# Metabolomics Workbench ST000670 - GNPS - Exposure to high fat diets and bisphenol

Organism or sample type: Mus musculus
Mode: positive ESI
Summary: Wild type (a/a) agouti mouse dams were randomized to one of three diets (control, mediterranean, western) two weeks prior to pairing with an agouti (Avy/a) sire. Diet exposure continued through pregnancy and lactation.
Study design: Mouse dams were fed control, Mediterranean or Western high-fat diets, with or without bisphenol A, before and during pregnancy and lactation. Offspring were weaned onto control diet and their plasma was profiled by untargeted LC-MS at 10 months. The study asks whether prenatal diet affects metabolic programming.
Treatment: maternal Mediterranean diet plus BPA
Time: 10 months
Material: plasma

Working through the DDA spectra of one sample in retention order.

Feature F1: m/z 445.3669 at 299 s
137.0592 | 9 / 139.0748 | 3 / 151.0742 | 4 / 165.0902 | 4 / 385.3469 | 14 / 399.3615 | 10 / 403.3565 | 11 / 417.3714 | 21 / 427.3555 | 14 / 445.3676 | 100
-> Composition C29H49O3+; not identified further. Class: Prenol lipids. (p = 0.97).
Peak assignments: 137.0592: C8H9O2+; 139.0748: C8H11O2+; 165.0902: C10H13O2+; 385.3469: C27H45O+; 399.3615: C28H47O+; 403.3565: C27H47O2+; 417.3714: C28H49O2+; 427.3555: C29H47O2+; 445.3676: precursor

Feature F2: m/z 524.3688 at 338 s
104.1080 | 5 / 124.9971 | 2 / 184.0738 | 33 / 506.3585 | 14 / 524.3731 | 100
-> Composition C26H55NO7P+; not identified further. (p = 1.00).
Peak assignments: 104.1080: C5H14NO+; 184.0738: C5H15NO4P+; 506.3585: C26H53NO6P+; 524.3731: precursor

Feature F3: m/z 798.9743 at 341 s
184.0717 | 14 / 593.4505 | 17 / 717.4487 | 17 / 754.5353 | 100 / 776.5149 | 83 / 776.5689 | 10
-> No confident match or formula.

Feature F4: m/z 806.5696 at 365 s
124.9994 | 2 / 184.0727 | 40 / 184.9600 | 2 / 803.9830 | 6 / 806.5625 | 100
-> [M+H]+ of PC 38:6, C46H80NO8P (rule-based lipid annotation).
Peak assignments: 124.9994: C2H6O4P+; 184.0727: C5H15NO4P+; 806.5625: precursor

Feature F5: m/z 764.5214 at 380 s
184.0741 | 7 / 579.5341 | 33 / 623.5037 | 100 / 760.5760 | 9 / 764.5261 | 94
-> Composition C43H75NO8P+; not identified further. Class: Glycerophospholipids. (p = 0.98).
Peak assignments: 184.0741: C5H15NO4P+; 579.5341: C37H71O4+; 623.5037: C41H67O4+; 764.5261: precursor

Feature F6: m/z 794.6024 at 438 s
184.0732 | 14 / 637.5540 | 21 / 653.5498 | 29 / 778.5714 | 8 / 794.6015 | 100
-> Lipid: PC O-38:5 (C46H84NO7P, [M+H]+).
Peak assignments: 184.0732: C5H15NO4P+; 778.5714: C45H81NO7P+; 794.6015: precursor

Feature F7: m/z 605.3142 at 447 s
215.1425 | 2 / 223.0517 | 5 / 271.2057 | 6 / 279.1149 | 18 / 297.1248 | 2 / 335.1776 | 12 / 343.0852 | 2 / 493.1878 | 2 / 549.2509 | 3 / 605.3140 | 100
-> Level 2: Bis (2,4-di-tert-butylphenyl) pentaerythritol diphosphite | C33H50O6P2 | [M+H]+ | CC(C)(C)c1ccc(OP2OCC3(CO2)COP(Oc2ccc(C(C)(C)C)cc2C(C)(C)C)OC3)c(C(C)(C)C)c1.
Peak assignments: 215.1425: C15H19O+; 223.0517: C11H12O3P+; 271.2057: C19H27O+; 279.1149: C15H20O3P+; 335.1776: C19H28O3P+; 605.3140: precursor

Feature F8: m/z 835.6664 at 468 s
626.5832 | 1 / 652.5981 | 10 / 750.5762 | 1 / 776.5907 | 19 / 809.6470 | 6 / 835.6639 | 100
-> Ion C47H93N2NaO6P+, likely [M+Na]+ of C47H93N2O6P; structure open. (p = 0.96).
Peak assignments: 626.5832: C40H77NNaO2+; 750.5762: C42H82NNaO6P+; 776.5907: C44H84NNaO6P+; 809.6470: C45H91N2NaO6P+; 835.6639: precursor

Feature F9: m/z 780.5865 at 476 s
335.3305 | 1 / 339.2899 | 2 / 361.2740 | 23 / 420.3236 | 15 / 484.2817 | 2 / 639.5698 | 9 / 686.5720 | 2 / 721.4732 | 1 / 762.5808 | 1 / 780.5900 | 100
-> Ion C45H83NO7P+, likely [M+H]+ of C45H82NO7P; structure open. (p = 1.00).
Peak assignments: 335.3305: C23H43O+; 339.2899: C21H39O3+; 361.2740: C23H37O3+; 484.2817: C25H43NO6P+; 639.5698: C43H75O3+; 762.5808: C45H81NO6P+; 780.5900: precursor

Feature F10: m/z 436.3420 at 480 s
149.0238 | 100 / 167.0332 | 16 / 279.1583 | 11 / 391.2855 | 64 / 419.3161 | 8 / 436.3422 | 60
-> Ion C26H46NO4+, likely [M+NH4]+ of C26H42O4; structure open. Class: Benzene and substituted derivatives. (p = 0.94).
Peak assignments: 149.0238: C8H5O3+; 167.0332: C8H7O4+; 279.1583: C16H23O4+; 391.2855: C24H39O4+; 419.3161: C26H43O4+; 436.3422: precursor

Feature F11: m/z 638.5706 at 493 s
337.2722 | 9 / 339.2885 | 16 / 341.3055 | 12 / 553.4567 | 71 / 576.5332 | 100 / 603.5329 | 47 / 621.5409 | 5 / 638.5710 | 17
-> Composition C39H76NO5+; not identified further. (p = 1.00).
Peak assignments: 337.2722: C21H37O3+; 339.2885: C21H39O3+; 341.3055: C21H41O3+; 576.5332: C37H70NO3+; 603.5329: C39H71O4+; 638.5710: precursor

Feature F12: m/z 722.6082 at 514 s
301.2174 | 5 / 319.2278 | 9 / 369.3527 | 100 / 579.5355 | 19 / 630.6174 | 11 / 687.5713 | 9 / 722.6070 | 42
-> [M+NH4]+ of CE 20:4;O2, C47H76O4. (p = 0.91).
Peak assignments: 301.2174: C20H29O2+; 319.2278: C20H31O3+; 369.3527: C27H45+; 579.5355: C37H71O4+; 687.5713: C47H75O3+; 722.6070: precursor

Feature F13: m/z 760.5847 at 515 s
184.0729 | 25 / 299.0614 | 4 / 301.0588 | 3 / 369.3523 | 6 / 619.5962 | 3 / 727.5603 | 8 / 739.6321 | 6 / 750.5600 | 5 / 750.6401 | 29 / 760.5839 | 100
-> Lipid: PC 34:1 (C42H82NO8P, [M+H]+).
Peak assignments: 184.0729: C5H15NO4P+; 369.3523: C27H45+; 760.5839: precursor

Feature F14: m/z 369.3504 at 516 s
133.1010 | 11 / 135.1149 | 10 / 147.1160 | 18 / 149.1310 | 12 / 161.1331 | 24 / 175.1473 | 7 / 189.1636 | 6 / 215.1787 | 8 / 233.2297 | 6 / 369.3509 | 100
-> Composition C27H45+; not identified further. Class: Steroids and steroid derivatives. Possibly formed in the source. (p = 1.00).
Peak assignments: 133.1010: C10H13+; 147.1160: C11H15+; 161.1331: C12H17+; 175.1473: C13H19+; 189.1636: C14H21+; 215.1787: C16H23+; 369.3509: precursor

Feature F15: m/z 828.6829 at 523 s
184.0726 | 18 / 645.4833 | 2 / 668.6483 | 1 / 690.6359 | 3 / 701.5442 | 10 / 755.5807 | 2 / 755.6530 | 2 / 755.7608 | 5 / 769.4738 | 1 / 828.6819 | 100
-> Level 3: PC O-40:2 | C48H94NO7P | [M+H]+. Only the total of carbons and double bonds is known.
Peak assignments: 184.0726: C5H15NO4P+; 645.4833: C36H70O7P+; 701.5442: C40H78O7P+; 828.6819: precursor

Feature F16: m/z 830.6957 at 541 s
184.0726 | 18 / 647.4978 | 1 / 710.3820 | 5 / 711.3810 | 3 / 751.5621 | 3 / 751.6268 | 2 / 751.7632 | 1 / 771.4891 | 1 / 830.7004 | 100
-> ether phosphatidylcholine; PC O-40:1; C48H96NO7P; [M+H]+. Sum composition; the individual chains are not resolved.
Peak assignments: 184.0726: C5H15NO4P+; 647.4978: C36H72O7P+; 751.6268: C45H86NO5P+•; 830.7004: precursor

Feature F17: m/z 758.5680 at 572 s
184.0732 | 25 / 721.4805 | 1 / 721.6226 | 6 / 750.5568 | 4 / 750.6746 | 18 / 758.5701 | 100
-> [M+H]+ of PC 34:2, C42H80NO8P (rule-based lipid annotation).
Peak assignments: 184.0732: C5H15NO4P+; 758.5701: precursor

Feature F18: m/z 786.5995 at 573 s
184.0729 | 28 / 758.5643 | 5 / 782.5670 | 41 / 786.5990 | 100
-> PC 36:2, C44H84NO8P, [M+H]+; phosphatidylcholine by its class-specific fragments. Sum composition; the individual chains are not resolved.
Peak assignments: 184.0729: C5H15NO4P+; 786.5990: precursor

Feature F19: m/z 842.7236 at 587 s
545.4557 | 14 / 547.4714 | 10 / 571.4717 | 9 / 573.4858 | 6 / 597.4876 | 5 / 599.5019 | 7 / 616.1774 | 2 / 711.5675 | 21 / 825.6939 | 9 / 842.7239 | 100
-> triacylglycerol; TG 50:5; C53H92O6; [M+NH4]+. Sum composition; the individual chains are not resolved.
Peak assignments: 545.4557: C35H61O4+; 547.4714: C35H63O4+; 571.4717: C37H63O4+; 573.4858: C37H65O4+; 597.4876: C39H65O4+; 599.5019: C39H67O4+; 825.6939: C53H93O6+; 842.7239: precursor

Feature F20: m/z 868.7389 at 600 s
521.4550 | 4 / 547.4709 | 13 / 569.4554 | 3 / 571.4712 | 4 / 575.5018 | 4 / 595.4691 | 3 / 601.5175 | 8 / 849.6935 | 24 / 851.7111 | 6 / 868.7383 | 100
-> Level 3: TG 52:6 | C55H94O6 | [M+NH4]+. Only the total of carbons and double bonds is known.
Peak assignments: 521.4550: C33H61O4+; 547.4709: C35H63O4+; 569.4554: C37H61O4+; 571.4712: C37H63O4+; 575.5018: C37H67O4+; 595.4691: C39H63O4+; 601.5175: C39H69O4+; 851.7111: C55H95O6+; 868.7383: precursor

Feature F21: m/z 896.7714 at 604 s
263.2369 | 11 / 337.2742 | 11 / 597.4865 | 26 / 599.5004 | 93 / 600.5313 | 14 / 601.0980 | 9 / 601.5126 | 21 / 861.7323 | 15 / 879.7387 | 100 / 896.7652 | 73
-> triacylglycerol; TG 54:6; C57H98O6; [M+NH4]+. Sum composition; the individual chains are not resolved.
Peak assignments: 263.2369: C18H31O+; 337.2742: C21H37O3+; 597.4865: C39H65O4+; 599.5004: C39H67O4+; 861.7323: C57H97O5+; 879.7387: C57H99O6+; 896.7652: precursor

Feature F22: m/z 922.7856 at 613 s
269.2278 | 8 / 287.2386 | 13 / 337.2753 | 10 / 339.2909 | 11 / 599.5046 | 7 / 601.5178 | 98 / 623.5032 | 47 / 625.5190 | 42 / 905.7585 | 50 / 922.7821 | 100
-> Lipid: TG 56:7 (C59H100O6, [M+NH4]+).
Peak assignments: 269.2278: C20H29+; 287.2386: C20H31O+; 337.2753: C21H37O3+; 339.2909: C21H39O3+; 599.5046: C39H67O4+; 601.5178: C39H69O4+; 623.5032: C41H67O4+; 625.5190: C41H69O4+; 905.7585: C59H101O6+; 922.7821: precursor

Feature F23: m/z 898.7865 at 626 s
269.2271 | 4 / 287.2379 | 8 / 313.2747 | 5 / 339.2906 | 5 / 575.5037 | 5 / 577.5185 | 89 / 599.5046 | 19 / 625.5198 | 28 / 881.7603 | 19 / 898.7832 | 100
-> [M+NH4]+ of TG 54:5, C57H100O6 (rule-based lipid annotation).
Peak assignments: 269.2271: C20H29+; 287.2379: C20H31O+; 313.2747: C19H37O3+; 339.2906: C21H39O3+; 575.5037: C37H67O4+; 577.5185: C37H69O4+; 599.5046: C39H67O4+; 625.5198: C41H69O4+; 881.7603: C57H101O6+; 898.7832: precursor

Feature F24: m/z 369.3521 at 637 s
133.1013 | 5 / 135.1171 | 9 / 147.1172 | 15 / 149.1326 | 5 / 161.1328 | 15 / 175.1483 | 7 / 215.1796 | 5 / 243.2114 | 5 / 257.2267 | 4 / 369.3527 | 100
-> Composition C27H45+; not identified further. Possibly formed in the source. (p = 1.00).
Peak assignments: 133.1013: C10H13+; 135.1171: C10H15+; 147.1172: C11H15+; 149.1326: C11H17+; 161.1328: C12H17+; 175.1483: C13H19+; 215.1796: C16H23+; 243.2114: C18H27+; 257.2267: C19H29+; 369.3527: precursor

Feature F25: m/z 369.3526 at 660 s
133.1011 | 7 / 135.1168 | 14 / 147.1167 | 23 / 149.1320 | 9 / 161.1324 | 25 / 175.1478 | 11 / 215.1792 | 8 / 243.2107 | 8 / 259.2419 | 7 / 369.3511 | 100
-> Composition C27H45+; not identified further. (p = 1.00).
Peak assignments: 133.1011: C10H13+; 135.1168: C10H15+; 147.1167: C11H15+; 149.1320: C11H17+; 161.1324: C12H17+; 175.1478: C13H19+; 215.1792: C16H23+; 243.2107: C18H27+; 259.2419: C19H31+; 369.3511: precursor

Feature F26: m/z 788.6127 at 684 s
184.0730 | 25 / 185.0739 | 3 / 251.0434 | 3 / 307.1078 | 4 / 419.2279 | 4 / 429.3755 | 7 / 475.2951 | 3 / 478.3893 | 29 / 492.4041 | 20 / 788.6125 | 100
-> Level 3: PC 36:1 | C44H86NO8P | [M+H]+.
Peak assignments: 184.0730: C5H15NO4P+; 307.1078: C16H20O4P+; 429.3755: C29H49O2+; 478.3893: C29H52NO4+; 492.4041: C30H54NO4+; 788.6125: precursor

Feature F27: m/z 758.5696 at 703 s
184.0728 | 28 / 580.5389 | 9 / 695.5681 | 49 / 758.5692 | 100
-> [M+H]+ of PC 34:2, C42H80NO8P (rule-based lipid annotation).
Peak assignments: 184.0728: C5H15NO4P+; 758.5692: precursor

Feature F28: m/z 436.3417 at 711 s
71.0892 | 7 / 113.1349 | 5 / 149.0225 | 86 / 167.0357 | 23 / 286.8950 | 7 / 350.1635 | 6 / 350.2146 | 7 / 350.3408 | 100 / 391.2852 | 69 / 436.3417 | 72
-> Composition C26H46NO4+; not identified further. Class: Benzene and substituted derivatives. (p = 1.00).
Peak assignments: 149.0225: C8H5O3+; 350.3408: C23H44NO+; 391.2852: C24H39O4+; 436.3417: precursor

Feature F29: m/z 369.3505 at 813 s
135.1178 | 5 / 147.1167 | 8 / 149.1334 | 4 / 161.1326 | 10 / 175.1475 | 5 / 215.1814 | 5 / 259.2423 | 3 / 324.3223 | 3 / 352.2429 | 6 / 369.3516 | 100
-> Composition C27H45+; not identified further. Class: Steroids and steroid derivatives. (p = 0.97).
Peak assignments: 135.1178: C10H15+; 147.1167: C11H15+; 149.1334: C11H17+; 161.1326: C12H17+; 175.1475: C13H19+; 259.2423: C19H31+; 369.3516: precursor
